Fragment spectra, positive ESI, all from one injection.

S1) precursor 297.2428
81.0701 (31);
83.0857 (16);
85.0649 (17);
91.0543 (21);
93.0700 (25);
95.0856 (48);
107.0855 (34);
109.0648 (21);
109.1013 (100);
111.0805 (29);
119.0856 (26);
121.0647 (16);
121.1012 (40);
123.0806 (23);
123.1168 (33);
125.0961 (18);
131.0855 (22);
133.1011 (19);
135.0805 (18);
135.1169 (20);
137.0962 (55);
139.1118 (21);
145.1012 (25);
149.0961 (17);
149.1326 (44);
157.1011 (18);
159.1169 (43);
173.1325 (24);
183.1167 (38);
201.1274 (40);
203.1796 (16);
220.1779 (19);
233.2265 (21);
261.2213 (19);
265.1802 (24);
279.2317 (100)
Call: Composition C18H33O3+; not identified further. Confidence 1.00. tR 10.3 min.
Assigned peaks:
  81.0701 = C6H9+
  83.0857 = C6H11+
  85.0649 = C5H9O+
  91.0543 = C7H7+
  93.0700 = C7H9+
  95.0856 = C7H11+
  107.0855 = C8H11+
  109.0648 = C7H9O+
  109.1013 = C8H13+
  111.0805 = C7H11O+
  119.0856 = C9H11+
  123.1168 = C9H15+
  125.0961 = C8H13O+
  131.0855 = C10H11+
  135.1169 = C10H15+
  137.0962 = C9H13O+
  139.1118 = C9H15O+
  149.1326 = C11H17+
  157.1011 = C12H13+
  159.1169 = C12H15+
  203.1796 = C15H23+
  233.2265 = C17H29+
  261.2213 = C18H29O+
  279.2317 = C18H31O2+

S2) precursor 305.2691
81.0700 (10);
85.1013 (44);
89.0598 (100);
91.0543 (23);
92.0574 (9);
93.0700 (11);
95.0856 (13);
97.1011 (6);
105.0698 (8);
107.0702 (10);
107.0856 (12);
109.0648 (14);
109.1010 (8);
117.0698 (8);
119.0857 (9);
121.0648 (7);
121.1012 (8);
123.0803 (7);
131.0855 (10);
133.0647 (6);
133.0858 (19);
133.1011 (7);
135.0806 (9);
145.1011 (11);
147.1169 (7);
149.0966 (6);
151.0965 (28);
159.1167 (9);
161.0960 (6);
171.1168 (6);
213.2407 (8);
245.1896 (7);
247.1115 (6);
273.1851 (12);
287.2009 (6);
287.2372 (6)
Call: C17H37O4+; most likely C17H36O4 as [M+H]+. No structure assigned. Class: Organooxygen compounds. Confidence 0.95. tR 10.7 min.
Candidates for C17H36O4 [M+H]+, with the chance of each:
  0.47 2-[2-(2-undecoxyethoxy)ethoxy]ethanol, CCCCCCCCCCCOCCOCCOCCO
  0.53 other
Assigned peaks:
  81.0700 = C6H9+
  85.1013 = C6H13+
  91.0543 = C7H7+
  93.0700 = C7H9+
  95.0856 = C7H11+
  97.1011 = C7H13+
  105.0698 = C8H9+
  107.0702 = C4H11O3+
  107.0856 = C8H11+
  109.0648 = C7H9O+
  109.1010 = C8H13+
  119.0857 = C9H11+
  147.1169 = C11H15+
  151.0965 = C6H15O4+

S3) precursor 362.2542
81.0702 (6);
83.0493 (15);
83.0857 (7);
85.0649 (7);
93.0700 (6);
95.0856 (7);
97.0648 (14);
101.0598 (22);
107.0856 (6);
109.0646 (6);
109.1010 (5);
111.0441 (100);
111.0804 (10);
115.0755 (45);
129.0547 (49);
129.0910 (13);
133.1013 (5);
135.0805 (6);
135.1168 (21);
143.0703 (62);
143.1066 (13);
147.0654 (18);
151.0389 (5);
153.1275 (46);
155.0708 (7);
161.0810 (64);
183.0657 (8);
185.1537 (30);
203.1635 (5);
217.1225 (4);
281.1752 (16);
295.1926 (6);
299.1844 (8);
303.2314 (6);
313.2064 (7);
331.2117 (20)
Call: Composition C18H36NO6+; not identified further. Confidence 1.00. tR 10.5 min.
Assigned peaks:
  81.0702 = C6H9+
  83.0493 = C5H7O+
  83.0857 = C6H11+
  85.0649 = C5H9O+
  93.0700 = C7H9+
  95.0856 = C7H11+
  97.0648 = C6H9O+
  101.0598 = C5H9O2+
  107.0856 = C8H11+
  109.0646 = C7H9O+
  109.1010 = C8H13+
  111.0441 = C6H7O2+
  111.0804 = C7H11O+
  115.0755 = C6H11O2+
  129.0547 = C6H9O3+
  129.0910 = C7H13O2+
  135.1168 = C10H15+
  143.0703 = C7H11O3+
  143.1066 = C8H15O2+
  147.0654 = C6H11O4+
  151.0389 = C8H7O3+
  153.1275 = C10H17O+
  155.0708 = C8H11O3+
  161.0810 = C7H13O4+
  183.0657 = C9H11O4+
  185.1537 = C11H21O2+
  203.1635 = C11H23O3+
  281.1752 = C16H25O4+
  299.1844 = C16H27O5+
  331.2117 = C17H31O6+

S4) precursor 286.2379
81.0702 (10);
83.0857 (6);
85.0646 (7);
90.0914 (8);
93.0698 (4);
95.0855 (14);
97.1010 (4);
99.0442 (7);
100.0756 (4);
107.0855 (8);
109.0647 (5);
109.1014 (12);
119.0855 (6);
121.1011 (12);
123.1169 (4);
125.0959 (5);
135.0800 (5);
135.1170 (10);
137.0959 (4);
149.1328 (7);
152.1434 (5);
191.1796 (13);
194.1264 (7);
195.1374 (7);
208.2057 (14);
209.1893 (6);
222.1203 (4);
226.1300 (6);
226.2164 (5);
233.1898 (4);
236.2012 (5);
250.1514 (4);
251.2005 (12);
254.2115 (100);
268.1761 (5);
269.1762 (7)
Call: C16H32NO3+; most likely C16H31NO3 as [M+H]+. No structure assigned. Confidence 0.94. tR 10.0 min.
Assigned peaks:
  81.0702 = C6H9+
  83.0857 = C6H11+
  85.0646 = C5H9O+
  90.0914 = C4H12NO+
  93.0698 = C7H9+
  95.0855 = C7H11+
  97.1010 = C7H13+
  99.0442 = C5H7O2+
  107.0855 = C8H11+
  109.0647 = C7H9O+
  109.1014 = C8H13+
  119.0855 = C9H11+
  123.1169 = C9H15+
  125.0959 = C8H13O+
  135.1170 = C10H15+
  149.1328 = C11H17+
  152.1434 = C10H18N+
  191.1796 = C14H23+
  208.2057 = C14H26N+
  209.1893 = C14H25O+
  226.2164 = C14H28NO+
  236.2012 = C15H26NO+
  251.2005 = C16H27O2+
  254.2115 = C15H28NO2+

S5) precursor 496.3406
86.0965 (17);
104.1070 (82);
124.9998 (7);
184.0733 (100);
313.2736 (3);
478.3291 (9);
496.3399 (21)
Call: Lipid: LPC 16:0 (C24H50NO7P, [M+H]+). tR 10.2 min.
Assigned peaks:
  86.0965 = C5H12N+
  104.1070 = C5H14NO+
  124.9998 = C2H6O4P+
  184.0733 = C5H15NO4P+
  478.3291 = C24H49NO6P+
  496.3399 = C24H51NO7P+ precursor

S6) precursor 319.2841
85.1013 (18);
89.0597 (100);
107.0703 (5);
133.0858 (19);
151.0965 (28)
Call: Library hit: Triethylene Glycol Monododecyl Ether; C18H38O4; [M+H]+; CCCCCCCCCCCCOCCOCCOCCO. Chain isomers are possible. tR 10.9 min.
Assigned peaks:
  85.1013 = C6H13+
  107.0703 = C4H11O3+
  151.0965 = C6H15O4+

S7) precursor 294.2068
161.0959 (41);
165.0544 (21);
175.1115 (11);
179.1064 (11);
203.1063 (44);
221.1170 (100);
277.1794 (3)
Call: Composition C17H28NO3+; not identified further. Confidence 1.00. tR 10.4 min.
Assigned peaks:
  161.0959 = C11H13O+
  165.0544 = C9H9O3+
  175.1115 = C12H15O+
  179.1064 = C11H15O2+
  221.1170 = C13H17O3+

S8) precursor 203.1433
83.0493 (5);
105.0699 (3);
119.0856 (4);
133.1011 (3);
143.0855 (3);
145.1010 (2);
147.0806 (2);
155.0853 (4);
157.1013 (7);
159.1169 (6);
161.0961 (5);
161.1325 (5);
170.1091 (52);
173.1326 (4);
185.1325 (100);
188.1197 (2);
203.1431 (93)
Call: Composition C14H19O+; not identified further. Confidence 1.00. tR 10.1 min.
Assigned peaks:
  83.0493 = C5H7O+
  119.0856 = C9H11+
  157.1013 = C12H13+
  159.1169 = C12H15+
  161.0961 = C11H13O+
  161.1325 = C12H17+
  170.1091 = C13H14+•
  173.1326 = C13H17+
  185.1325 = C14H17+
  203.1431 = C14H19O+ precursor

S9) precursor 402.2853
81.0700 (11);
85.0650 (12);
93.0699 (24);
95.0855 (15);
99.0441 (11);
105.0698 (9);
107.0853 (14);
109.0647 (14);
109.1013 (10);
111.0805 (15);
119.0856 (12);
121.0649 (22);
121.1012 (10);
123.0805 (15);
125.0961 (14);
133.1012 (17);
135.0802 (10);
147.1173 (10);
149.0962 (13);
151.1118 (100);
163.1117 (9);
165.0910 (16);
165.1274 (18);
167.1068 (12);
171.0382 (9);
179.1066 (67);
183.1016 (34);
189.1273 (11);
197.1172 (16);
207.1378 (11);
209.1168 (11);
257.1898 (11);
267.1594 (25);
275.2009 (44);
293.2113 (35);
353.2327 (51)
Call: C21H40NO6+; most likely C21H36O6 as [M+NH4]+. No structure assigned. Confidence 0.96. tR 10.4 min.
Assigned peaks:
  81.0700 = C6H9+
  85.0650 = C5H9O+
  93.0699 = C7H9+
  95.0855 = C7H11+
  99.0441 = C5H7O2+
  105.0698 = C8H9+
  107.0853 = C8H11+
  109.0647 = C7H9O+
  109.1013 = C8H13+
  111.0805 = C7H11O+
  119.0856 = C9H11+
  125.0961 = C8H13O+
  147.1173 = C11H15+
  151.1118 = C10H15O+
  163.1117 = C11H15O+
  165.1274 = C11H17O+
  167.1068 = C10H15O2+
  179.1066 = C11H15O2+
  183.1016 = C10H15O3+
  189.1273 = C13H17O+
  197.1172 = C11H17O3+
  207.1378 = C13H19O2+
  209.1168 = C12H17O3+
  257.1898 = C18H25O+
  275.2009 = C18H27O2+
  293.2113 = C18H29O3+
  353.2327 = C20H33O5+

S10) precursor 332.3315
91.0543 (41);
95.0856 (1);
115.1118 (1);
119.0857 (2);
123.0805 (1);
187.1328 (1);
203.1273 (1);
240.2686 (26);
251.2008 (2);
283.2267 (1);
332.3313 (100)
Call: Benzyl-dimethyl-tetradecylammonium, CCCCCCCCCCCCCC[N+](C)(C)Cc1ccccc1 or a close isomer (C23H42N, [M]+). Class: Benzene and substituted derivatives. Confidence 0.97. tR 10.7 min.
Candidates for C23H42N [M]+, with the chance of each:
  0.97 Benzyl-dimethyl-tetradecylammonium, CCCCCCCCCCCCCC[N+](C)(C)Cc1ccccc1
  0.03 other
Assigned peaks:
  91.0543 = C7H7+
  119.0857 = C9H11+
  240.2686 = C16H34N+
  332.3313 = C23H42N+ precursor

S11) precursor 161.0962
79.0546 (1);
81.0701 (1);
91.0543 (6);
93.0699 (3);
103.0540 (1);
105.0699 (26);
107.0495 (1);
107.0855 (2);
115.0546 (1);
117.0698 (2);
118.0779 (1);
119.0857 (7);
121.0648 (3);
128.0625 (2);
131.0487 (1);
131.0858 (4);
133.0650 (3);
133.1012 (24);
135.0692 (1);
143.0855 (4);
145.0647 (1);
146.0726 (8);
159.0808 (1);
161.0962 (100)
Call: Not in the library, but it fragments like 4-Phenyl-3-buten-2-one (CC(=O)C=Cc1ccccc1) offset by +14.0157 = +CH2. Formula C11H12O, [M+H]+. Probably one more CH2 (methylated form or homolog); the site is not known. The link is tentative. Co-elutes with S7, which gives this ion as a fragment: possibly formed in the source. tR 10.4 min.
Assigned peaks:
  79.0546 = C6H7+
  91.0543 = C7H7+
  93.0699 = C7H9+
  103.0540 = C8H7+
  105.0699 = C8H9+
  107.0495 = C7H7O+
  107.0855 = C8H11+
  115.0546 = C9H7+
  117.0698 = C9H9+
  119.0857 = C9H11+
  131.0487 = C9H7O+
  131.0858 = C10H11+
  143.0855 = C11H11+
  145.0647 = C10H9O+
  146.0726 = C10H10O+•
  161.0962 = C11H13O+ precursor

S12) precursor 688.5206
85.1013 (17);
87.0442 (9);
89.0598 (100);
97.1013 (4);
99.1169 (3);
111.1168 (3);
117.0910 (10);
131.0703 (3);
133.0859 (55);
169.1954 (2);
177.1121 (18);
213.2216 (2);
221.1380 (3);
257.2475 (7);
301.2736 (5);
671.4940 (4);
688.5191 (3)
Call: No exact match. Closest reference: Polidocanol, CCCCCCCCCCCCOCCOCCOCCOCCOCCOCCOCCOCCOCCO ([M+NH4]+ 600.4681), shifted by +88.0524 (+C4H8O2). So [M+NH4]+ of C34H70O12. The scaffold is a hypothesis. tR 10.8 min.
Assigned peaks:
  85.1013 = C6H13+
  87.0442 = C4H7O2+
  89.0598 = C4H9O2+
  97.1013 = C7H13+
  99.1169 = C7H15+
  111.1168 = C8H15+
  117.0910 = C6H13O2+
  131.0703 = C6H11O3+
  169.1954 = C12H25+
  177.1121 = C8H17O4+
  213.2216 = C14H29O+
  221.1380 = C10H21O5+
  257.2475 = C16H33O2+
  301.2736 = C18H37O3+
  671.4940 = C34H71O12+
  688.5191 = C34H74NO12+ precursor

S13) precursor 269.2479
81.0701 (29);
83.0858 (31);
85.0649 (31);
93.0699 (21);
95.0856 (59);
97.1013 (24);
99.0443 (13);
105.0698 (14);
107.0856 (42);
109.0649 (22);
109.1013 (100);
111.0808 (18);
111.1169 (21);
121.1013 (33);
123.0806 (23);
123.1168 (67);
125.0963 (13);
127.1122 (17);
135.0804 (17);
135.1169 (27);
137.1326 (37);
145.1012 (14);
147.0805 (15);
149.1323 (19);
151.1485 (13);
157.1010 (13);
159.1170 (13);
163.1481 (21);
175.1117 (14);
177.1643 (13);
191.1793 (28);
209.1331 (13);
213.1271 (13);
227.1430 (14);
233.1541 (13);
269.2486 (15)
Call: C17H33O2+; most likely C17H32O2 as [M+H]+. No structure assigned. Confidence 0.92. tR 10.6 min.
Assigned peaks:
  81.0701 = C6H9+
  83.0858 = C6H11+
  85.0649 = C5H9O+
  93.0699 = C7H9+
  95.0856 = C7H11+
  97.1013 = C7H13+
  99.0443 = C5H7O2+
  105.0698 = C8H9+
  107.0856 = C8H11+
  109.0649 = C7H9O+
  109.1013 = C8H13+
  111.0808 = C7H11O+
  111.1169 = C8H15+
  123.1168 = C9H15+
  125.0963 = C8H13O+
  127.1122 = C8H15O+
  135.1169 = C10H15+
  137.1326 = C10H17+
  151.1485 = C11H19+
  191.1793 = C14H23+
  269.2486 = C17H33O2+ precursor

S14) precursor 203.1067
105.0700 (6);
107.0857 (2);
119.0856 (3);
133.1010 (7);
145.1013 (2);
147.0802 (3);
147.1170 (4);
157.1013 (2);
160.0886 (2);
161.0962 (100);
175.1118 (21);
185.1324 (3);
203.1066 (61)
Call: Composition C13H15O2+; not identified further. Confidence 1.00. tR 10.4 min.
Assigned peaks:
  105.0700 = C8H9+
  161.0962 = C11H13O+
  175.1118 = C12H15O+
  203.1066 = C13H15O2+ precursor

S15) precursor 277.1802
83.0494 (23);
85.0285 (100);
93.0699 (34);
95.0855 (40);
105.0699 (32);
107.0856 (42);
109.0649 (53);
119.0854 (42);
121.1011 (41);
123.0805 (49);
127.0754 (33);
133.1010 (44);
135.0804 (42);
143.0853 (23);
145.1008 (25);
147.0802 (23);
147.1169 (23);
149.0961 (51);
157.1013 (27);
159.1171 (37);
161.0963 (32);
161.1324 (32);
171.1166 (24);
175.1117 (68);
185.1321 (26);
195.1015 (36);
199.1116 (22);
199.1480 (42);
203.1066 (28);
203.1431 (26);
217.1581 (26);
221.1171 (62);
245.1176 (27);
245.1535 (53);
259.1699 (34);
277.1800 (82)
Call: Composition C17H25O3+; not identified further. Confidence 1.00. tR 10.3 min.
Assigned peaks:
  83.0494 = C5H7O+
  85.0285 = C4H5O2+
  93.0699 = C7H9+
  95.0855 = C7H11+
  105.0699 = C8H9+
  107.0856 = C8H11+
  109.0649 = C7H9O+
  119.0854 = C9H11+
  127.0754 = C7H11O2+
  143.0853 = C11H11+
  147.0802 = C10H11O+
  147.1169 = C11H15+
  157.1013 = C12H13+
  159.1171 = C12H15+
  161.0963 = C11H13O+
  161.1324 = C12H17+
  171.1166 = C13H15+
  175.1117 = C12H15O+
  185.1321 = C14H17+
  195.1015 = C11H15O3+
  199.1116 = C14H15O+
  199.1480 = C15H19+
  203.1066 = C13H15O2+
  203.1431 = C14H19O+
  217.1581 = C15H21O+
  221.1171 = C13H17O3+
  245.1535 = C16H21O2+
  259.1699 = C17H23O2+
  277.1800 = C17H25O3+ precursor

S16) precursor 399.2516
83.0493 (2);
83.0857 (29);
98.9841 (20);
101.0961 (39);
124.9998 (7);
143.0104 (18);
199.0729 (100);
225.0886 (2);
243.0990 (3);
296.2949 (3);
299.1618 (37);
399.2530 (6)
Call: Formula C18H39O7P, ion [M+H]+. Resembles Tri(butoxyethyl)phosphate (CCCCOCCOP(=O)(OCCOCCCC)OCCOCCCC) but not peak for peak; possibly an isomer. tR 10.4 min.
Assigned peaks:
  83.0857 = C6H11+
  98.9841 = H4O4P+
  101.0961 = C6H13O+
  124.9998 = C2H6O4P+
  143.0104 = C2H8O5P+
  199.0729 = C6H16O5P+
  225.0886 = C8H18O5P+
  243.0990 = C8H20O6P+
  299.1618 = C12H28O6P+
  399.2530 = C18H40O7P+ precursor

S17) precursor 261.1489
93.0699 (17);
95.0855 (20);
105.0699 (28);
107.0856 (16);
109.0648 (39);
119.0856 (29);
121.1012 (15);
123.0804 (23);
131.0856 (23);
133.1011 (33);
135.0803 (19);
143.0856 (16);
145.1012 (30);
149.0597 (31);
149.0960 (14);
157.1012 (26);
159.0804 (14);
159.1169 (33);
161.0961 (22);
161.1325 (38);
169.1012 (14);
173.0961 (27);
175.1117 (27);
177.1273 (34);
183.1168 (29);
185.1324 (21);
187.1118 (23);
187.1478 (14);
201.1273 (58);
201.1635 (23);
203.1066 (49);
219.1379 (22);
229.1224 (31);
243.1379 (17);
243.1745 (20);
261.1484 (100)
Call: Level 3: related to the [M+H-2H2O]+ ion of artemisinin, CC1CCC2C(C)C(=O)OC3OC4(C)CCC1C32OO4, with +CH2 (+14.0157 Da). Ion formula C16H21O3+. The formula is firmer than the structure. tR 10.0 min.
Assigned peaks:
  93.0699 = C7H9+
  95.0855 = C7H11+
  105.0699 = C8H9+
  107.0856 = C8H11+
  109.0648 = C7H9O+
  119.0856 = C9H11+
  131.0856 = C10H11+
  143.0856 = C11H11+
  157.1012 = C12H13+
  159.0804 = C11H11O+
  159.1169 = C12H15+
  161.0961 = C11H13O+
  173.0961 = C12H13O+
  175.1117 = C12H15O+
  177.1273 = C12H17O+
  183.1168 = C14H15+
  187.1118 = C13H15O+
  187.1478 = C14H19+
  201.1273 = C14H17O+
  203.1066 = C13H15O2+
  219.1379 = C14H19O2+
  229.1224 = C15H17O2+
  243.1379 = C16H19O2+
  261.1484 = C16H21O3+ precursor

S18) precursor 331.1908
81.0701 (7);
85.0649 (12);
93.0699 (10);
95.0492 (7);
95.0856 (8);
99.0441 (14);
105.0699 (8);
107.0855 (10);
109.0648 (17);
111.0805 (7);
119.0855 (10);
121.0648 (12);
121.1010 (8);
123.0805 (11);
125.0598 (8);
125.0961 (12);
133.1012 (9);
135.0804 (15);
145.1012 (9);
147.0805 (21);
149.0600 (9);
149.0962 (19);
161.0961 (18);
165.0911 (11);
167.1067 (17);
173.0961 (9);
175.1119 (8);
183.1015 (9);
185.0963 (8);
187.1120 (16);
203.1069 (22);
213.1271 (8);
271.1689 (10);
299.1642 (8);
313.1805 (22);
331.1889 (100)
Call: Composition C20H27O4+; not identified further. Confidence 0.99. tR 10.1 min.
Assigned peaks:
  81.0701 = C6H9+
  85.0649 = C5H9O+
  93.0699 = C7H9+
  95.0492 = C6H7O+
  95.0856 = C7H11+
  99.0441 = C5H7O2+
  105.0699 = C8H9+
  107.0855 = C8H11+
  109.0648 = C7H9O+
  111.0805 = C7H11O+
  119.0855 = C9H11+
  125.0961 = C8H13O+
  147.0805 = C10H11O+
  149.0600 = C9H9O2+
  161.0961 = C11H13O+
  167.1067 = C10H15O2+
  173.0961 = C12H13O+
  175.1119 = C12H15O+
  183.1015 = C10H15O3+
  185.0963 = C13H13O+
  187.1120 = C13H15O+
  203.1069 = C13H15O2+
  213.1271 = C15H17O+
  271.1689 = C18H23O2+
  299.1642 = C19H23O3+
  313.1805 = C20H25O3+
  331.1889 = C20H27O4+ precursor

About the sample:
Source given for the study: environmental samples
Instrument: Q Exactive
Preparation in this study: DOM solid-phase extracted on PPL cartridges, eluted with methanol; LC-MS on Q Exactive.
Study design: Non-targeted metabolomics of dissolved organic matter extracted from seawater of a Patagonian fjord. Samples were taken at several stations and depths.
Sample metadata: setting: water depth 150 m; extract: PPL solid-phase extraction, methanol; material: seawater dissolved organic matter (PPL extract)
Dataset: DOM - Patagonia Fjord
MassIVE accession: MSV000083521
